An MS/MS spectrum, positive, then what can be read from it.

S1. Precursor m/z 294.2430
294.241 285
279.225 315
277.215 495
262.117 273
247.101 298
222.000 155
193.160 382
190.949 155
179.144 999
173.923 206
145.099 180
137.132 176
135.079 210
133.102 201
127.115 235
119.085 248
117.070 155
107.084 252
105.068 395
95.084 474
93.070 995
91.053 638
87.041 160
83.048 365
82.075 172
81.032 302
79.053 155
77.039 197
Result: The ion is C18H32NO2+. Retention 3.3 min.
Assigned peaks: m/z 77.039 C6H5+; m/z 79.053 C6H7+; m/z 81.032 C5H5O+; m/z 83.048 C5H7O+; m/z 91.053 C7H7+; m/z 93.070 C7H9+; m/z 95.084 C7H11+; m/z 105.068 C8H9+; m/z 107.084 C8H11+; m/z 117.070 C9H9+; m/z 119.085 C9H11+; m/z 133.102 C10H13+; m/z 135.079 C9H11O+; m/z 137.132 C10H17+; m/z 179.144 C12H19O+; m/z 193.160 C13H21O+; m/z 277.215 C18H29O2+ (loss of NH3); m/z 294.241 precursor

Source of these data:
Species: Mus musculus
Acquired on: maXis
Study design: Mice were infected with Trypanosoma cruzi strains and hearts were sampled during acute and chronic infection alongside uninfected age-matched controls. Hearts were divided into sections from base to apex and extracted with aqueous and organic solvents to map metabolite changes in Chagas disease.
Health: uninfected control
Material: heart tissue
Study: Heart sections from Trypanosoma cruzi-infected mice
